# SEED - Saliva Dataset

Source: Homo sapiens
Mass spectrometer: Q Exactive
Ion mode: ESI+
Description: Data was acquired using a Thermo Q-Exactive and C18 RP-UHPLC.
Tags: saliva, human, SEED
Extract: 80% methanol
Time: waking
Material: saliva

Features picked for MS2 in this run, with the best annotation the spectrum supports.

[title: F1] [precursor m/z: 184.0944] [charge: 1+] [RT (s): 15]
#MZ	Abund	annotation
70.0655	100	C4H8N+
125.0210	88	C4H6NaO3+ loss of C3H9N
72.0811	47	C4H10N+
184.0955	30	C7H15NNaO3+ precursor
60.0448	16	C2H6NO+
157.0970	16
126.0529	15	C4H9NNaO2+ loss of C3H6O
167.1178	14
139.0866	12
166.0861	8
113.0710	7
167.0811	7
125.0709	6
168.1021	5
137.0794	5
121.0754	4
124.0618	4
83.0608	4
Annotation: Likely formula C7H15NO3 ([M+Na]+, ion C7H15NNaO3+).
Possible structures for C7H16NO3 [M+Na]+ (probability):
Carnitine, C[N+](C)(C)CC(O)CC(=O)O: 0.16
not listed: 0.84

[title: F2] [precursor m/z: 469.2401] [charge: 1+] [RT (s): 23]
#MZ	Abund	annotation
70.0654	100	C4H8N+
127.0866	71	C6H11N2O+
244.1291	49	C10H18N3O4+
155.0816	47	C7H11N2O2+
147.0764	29	C5H11N2O3+
208.1081	17	C10H14N3O2+
252.1341	12	C12H18N3O3+
180.1128	10	C9H14N3O+
315.1660	10	C13H23N4O5+
323.1713	10	C15H23N4O4+
181.0971	9	C9H13N2O2+
129.1022	8	C6H13N2O+
341.1819	7	C15H25N4O5+
469.2413	7	C20H33N6O7+ precursor
130.0501	7	C5H8NO3+
213.1233	7	C10H17N2O3+
141.1021	7	C7H13N2O+
451.2314	6	C20H31N6O6+ loss of H2O
Annotation: Likely formula C20H32N6O7 ([M+H]+, ion C20H33N6O7+). Likely class: Polypeptides.
Possible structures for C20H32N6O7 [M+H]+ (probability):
NC(=O)CCC(N)C(=O)NC(CCC(N)=O)C(=O)N1CCCC1C(=O)N1CCCC1C(=O)O (in silico): 0.20
not listed: 0.80

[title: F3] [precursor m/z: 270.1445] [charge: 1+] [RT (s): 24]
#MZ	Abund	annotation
127.0867	100	C6H11N2O+
70.0655	78	C4H8N+
155.0816	49	C7H11N2O2+
270.1438	7	C12H20N3O4+ precursor
116.0706	6	C5H10NO2+
72.0812	5	C4H10N+
173.0919	4
128.0902	3
213.1240	3
110.0715	3
112.0866	3
253.1193	2
198.1316	2
84.0808	2
71.0688	2
Annotation: The ion is C12H20N3O4+. Likely class: Polypeptides.

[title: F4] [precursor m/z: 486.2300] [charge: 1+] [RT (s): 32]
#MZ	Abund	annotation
486.2323	100	C22H33N5NaO6+ precursor
70.0655	66	C4H8N+
389.1796	35	C17H26N4NaO5+ loss of C5H7NO
127.0866	29	C6H11N2O+
155.0815	25	C7H11N2O2+
292.1259	19
244.1296	19	C10H18N3O4+
126.0549	9	C6H8NO2+
98.0601	9	C5H8NO+
195.0739	8	C7H12N2NaO3+
147.0766	8	C5H11N2O3+
129.1021	6	C6H13N2O+
195.1131	5	C10H15N2O2+
167.1179	4	C9H15N2O+
138.0529	4	C5H9NNaO2+
373.1868	4	C19H25N4O4+
245.1331	4
110.0713	3	C5H8N3+
Annotation: Likely formula C22H33N5O6 ([M+Na]+, ion C22H33N5NaO6+). Likely class: Polypeptides.
Possible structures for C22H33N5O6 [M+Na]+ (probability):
NCC(=O)N1CCCC1C(=O)N1CCCC1C(=O)N1CCCC1C(=O)N1CCCC1C(=O)O: 0.43
not listed: 0.57

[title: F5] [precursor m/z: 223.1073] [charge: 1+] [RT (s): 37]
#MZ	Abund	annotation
120.0809	100	C8H10N+
70.0655	28	C4H8N+
176.1070	12
155.0814	6	C7H11N2O2+ loss of C4H4O
223.1087	5	C11H15N2O3+ precursor
121.0840	4
177.1106	4
127.0869	3
Annotation: Likely formula C11H14N2O3 ([M+H]+, ion C11H15N2O3+). Likely class: Carboxylic acids and derivatives.

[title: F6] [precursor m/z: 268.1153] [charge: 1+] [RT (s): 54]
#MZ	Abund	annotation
74.0603	100	C3H8NO+
166.0851	97
120.0808	47	C8H10N+
125.0207	44	C4H6NaO3+
268.1141	43	C11H19NNaO5+ precursor
84.0446	16	C4H6NO+
70.0655	16	C4H8N+
208.0945	13	C9H15NNaO3+ loss of C2H4O2
167.0898	13
129.1021	11
121.0839	10
56.0499	4	C3H6N+
72.0809	4
221.1285	4
250.1053	4
58.0655	3
251.1392	3
75.0636	3
Annotation: The ion is C11H19NNaO5+. Another ion of the same compound would help confirm this.

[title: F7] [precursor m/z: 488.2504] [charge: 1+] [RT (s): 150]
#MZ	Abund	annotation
70.0654	100	C4H8N+
263.1385	32	C14H19N2O3+
226.1188	27	C10H16N3O3+
115.0867	17	C5H11N2O+
198.1235	8	C9H16N3O2+
127.0865	2
Annotation: The ion is C24H34N5O6+. Likely class: Polypeptides.

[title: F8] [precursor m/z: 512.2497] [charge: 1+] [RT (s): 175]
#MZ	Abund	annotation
70.0654	100	C4H8N+
155.0816	54	C7H11N2O2+
512.2507	36	C26H34N5O6+ precursor
233.1287	31	C13H17N2O2+
252.1338	30	C12H18N3O3+
484.2549	25	C25H34N5O5+ loss of CO
188.1069	25	C12H14NO+
126.0550	19	C6H8NO2+
91.9116	15
127.0866	8	C6H11N2O+
167.1181	6	C9H15N2O+
98.0598	5	C5H8NO+
349.1867	5	C17H25N4O4+
373.7159	5
387.2039	4
84.0444	4
138.0557	4
95.0156	4
Annotation: Likely formula C26H33N5O6 ([M+H]+, ion C26H34N5O6+). Likely class: Carboxylic acids and derivatives.
Possible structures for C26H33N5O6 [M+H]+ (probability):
O=C1NC(Cc2ccc(O)cc2)C(=O)N2CCCC2C(=O)N2CCCC2C(=O)NCC(=O)N2CCCC12 (in silico): 0.09
O=C1NCC(=O)N2CCCC2C(=O)N2CCCC2C(=O)NC(Cc2ccc(O)cc2)C(=O)N2CCCC12 (in silico): 0.05
O=C1CNC(=O)C2CCCN2C(=O)C2CCCN2C(=O)C2CCCN2C(=O)C(Cc2ccc(O)cc2)N1 (in silico): 0.03
not listed: 0.83

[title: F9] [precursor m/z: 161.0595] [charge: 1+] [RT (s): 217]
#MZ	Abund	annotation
161.0598	100	C10H9O2+ precursor
105.0699	34	C8H9+ loss of C2O2
146.0362	15	C9H6O2+•
118.0414	7	C8H6O+•
79.0544	3	C6H7+ loss of C4H2O2
133.0648	3	C9H9O+ loss of CO
103.0541	2	C8H7+ loss of C2H2O2
106.0732	1
119.0855	1
115.0543	1
91.0543	1
84.9601	1
147.0398	1
91.9107	1
Annotation: The ion is C10H9O2+. Likely class: Cinnamic acids and derivatives.

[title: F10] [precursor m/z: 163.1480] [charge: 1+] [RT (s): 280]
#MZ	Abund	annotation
163.1482	100	C12H19+ precursor
107.0856	66	C8H11+ loss of C4H8
121.1014	45	C9H13+ loss of C3H6
113.9637	39
139.9824	32
93.0699	30	C7H9+ loss of C5H10
81.0700	30	C6H9+ loss of C6H10
140.0300	27
95.0856	25	C7H11+ loss of C5H8
135.1168	21	C10H15+ loss of C2H4
79.0544	19	C6H7+ loss of C6H12
100.0246	18
135.0804	17
131.9743	17
105.0336	10
72.9374	6
107.0493	6
140.9726	6
Annotation: The ion is C12H19+.

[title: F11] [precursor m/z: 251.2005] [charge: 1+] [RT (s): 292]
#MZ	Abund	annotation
251.2005	100	C16H27O2+ precursor
95.0855	80	C7H11+
81.0701	60	C6H9+
67.0545	37	C5H7+
109.1015	33	C8H13+
193.1586	32	C13H21O+ loss of C3H6O
93.0701	30	C7H9+
215.1794	20	C16H23+ loss of 2 H2O
69.0703	19	C5H9+
133.1012	18	C10H13+
233.1896	12	C16H25O+ loss of H2O
135.1169	10	C10H15+
105.0700	10	C8H9+
79.0546	10	C6H7+
107.0855	9	C8H11+
121.1012	9	C9H13+
83.0856	8	C6H11+
147.1167	8	C11H15+
Annotation: The ion is C16H27O2+. Likely class: Fatty Acyls.

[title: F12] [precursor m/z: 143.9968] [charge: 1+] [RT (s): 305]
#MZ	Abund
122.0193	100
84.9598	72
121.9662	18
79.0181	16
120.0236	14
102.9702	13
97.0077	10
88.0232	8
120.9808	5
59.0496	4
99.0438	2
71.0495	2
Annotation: No confident match or formula.

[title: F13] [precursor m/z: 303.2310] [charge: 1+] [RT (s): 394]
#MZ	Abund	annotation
303.2313	100	C20H31O2+ precursor
105.0698	29	C8H9+
91.0544	26	C7H7+
131.0857	25	C10H11+
201.1268	16	C14H17O+
256.8828	14
157.1014	14	C12H13+
84.9599	12
145.1013	12	C11H13+
285.2215	11	C20H29O+ loss of H2O
267.2110	10	C20H27+ loss of 2 H2O
171.1171	10	C13H15+
129.0700	10	C10H9+
81.0702	9	C6H9+
133.1013	9	C10H13+
173.1321	8	C13H17+
109.1015	8	C8H13+
159.0659	8
Annotation: The ion is C20H31O2+. Likely class: Fatty Acyls.

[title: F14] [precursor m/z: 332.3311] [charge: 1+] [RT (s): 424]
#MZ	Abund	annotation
332.3311	100	C23H42N+ precursor
91.0543	48	C7H7+
240.2686	26	C16H34N+ loss of C7H8
57.0704	13	C4H9+
58.0657	10	C3H8N+
89.0597	10
71.0856	8	C5H11+
151.0959	7
105.0695	6	C8H9+
73.9419	5
72.0218	5
Annotation: The ion is C23H42N+. Likely class: Benzene and substituted derivatives.

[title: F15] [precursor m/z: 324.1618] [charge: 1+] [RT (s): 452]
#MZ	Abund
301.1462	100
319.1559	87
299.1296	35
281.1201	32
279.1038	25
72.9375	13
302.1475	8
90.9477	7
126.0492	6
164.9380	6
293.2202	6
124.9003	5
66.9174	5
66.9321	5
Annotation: Not annotated.

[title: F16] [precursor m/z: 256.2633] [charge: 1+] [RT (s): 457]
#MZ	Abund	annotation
256.2635	100	C16H34NO+ precursor
88.0758	13	C4H10NO+
102.0915	8	C5H12NO+
57.0704	4	C4H9+
74.0603	3	C3H8NO+
71.0859	2	C5H11+
232.1669	2
80.9477	2
83.0856	1	C6H11+
Annotation: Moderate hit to Palmitamide, CCCCCCCCCCCCCCCC(N)=O; C16H33NO as [M+H]+. The formula is firmer than the structure. Lipid shorthand: FA 16:0 amide. Chain isomers are possible. Class: Lipids and lipid-like molecules / Fatty Acyls.

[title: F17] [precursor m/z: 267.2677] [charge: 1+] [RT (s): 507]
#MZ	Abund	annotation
57.0704	100	C4H9+
95.0855	72	C7H11+
71.0858	56	C5H11+
81.0700	55	C6H9+
83.0856	35	C6H11+
85.1013	33	C6H13+
109.1012	31	C8H13+
67.0546	31	C5H7+
97.1013	23	C7H13+
69.0702	23	C5H9+
55.0547	12	C4H7+
123.1166	6	C9H15+
187.0457	5
Annotation: The ion is C18H35O+. Likely class: Fatty Acyls.
